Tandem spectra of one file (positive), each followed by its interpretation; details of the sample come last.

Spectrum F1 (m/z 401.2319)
111.0441 (100)[C6H7O2+] 401.2330 (59)[precursor] 83.0493 (44)[C5H7O+] 365.2115 (26)[C24H29O3+] 383.2218 (24)[C24H31O4+] 111.0805 (24)[C7H11O+] 337.2160 (22)[C23H29O2+] 355.2274 (21)[C23H31O3+] 95.0855 (20)[C7H11+] 135.0806 (19)[C9H11O+] 133.1013 (19) 107.0855 (19)[C8H11+] 85.0286 (19)[C4H5O2+] 119.0855 (16)[C9H11+]
-> The ion is C24H33O5+. tR 4.1 min.

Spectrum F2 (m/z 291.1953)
291.1959 (100)[precursor] 219.1381 (58)[C14H19O2+] 273.1849 (48)[C18H25O2+] 135.0804 (38)[C9H11O+] 235.1327 (31)[C14H19O3+] 201.1273 (27)[C14H17O+] 189.1274 (18)[C13H17O+] 255.1747 (17)[C18H23O+] 159.1169 (16) 171.1168 (14)[C13H15+] 205.1225 (14)[C13H17O2+] 119.0856 (13)[C9H11+] 173.1327 (13) 187.1118 (12)[C13H15O+]
-> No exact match. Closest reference: Zerumbone epoxide, CC1=CCCC2(C)OC2CC(C)(C)C=CC1=O ([M+H]+ 235.1693), shifted by +56.0262 (+C3H4O). Ion C18H27O3+, neutral C18H26O3. Treat the relationship as a lead only. tR 4.1 min.

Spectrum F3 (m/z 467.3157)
107.0855 (100)[C8H11+] 95.0856 (95)[C7H11+] 109.1012 (91)[C8H13+] 135.0805 (91)[C9H11O+] 121.1012 (82) 119.0857 (78)[C9H11+] 93.0699 (75)[C7H9+] 135.1168 (74) 81.0701 (69)[C6H9+] 145.1012 (68) 159.1168 (60) 121.0648 (60)[C8H9O+] 187.1481 (57)[C14H19+] 173.1324 (57)
-> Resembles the [M+H]+ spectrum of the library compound (CC1(C(=O)O)CCC2(C)CCC3(C)C(=C2C1)CC(=O)C1C2(C)CCC(=O)C(C)(C)C2CCC13C, m/z 469.3312); the precursor differs by -H2. That gives C30H42O4 ([M+H]+). Most simply two fewer hydrogens (one more ring or double bond), position undetermined. The scaffold is a hypothesis. tR 4.1 min.

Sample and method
Source given for the study: environmental samples
Instrument: Q Exactive
Study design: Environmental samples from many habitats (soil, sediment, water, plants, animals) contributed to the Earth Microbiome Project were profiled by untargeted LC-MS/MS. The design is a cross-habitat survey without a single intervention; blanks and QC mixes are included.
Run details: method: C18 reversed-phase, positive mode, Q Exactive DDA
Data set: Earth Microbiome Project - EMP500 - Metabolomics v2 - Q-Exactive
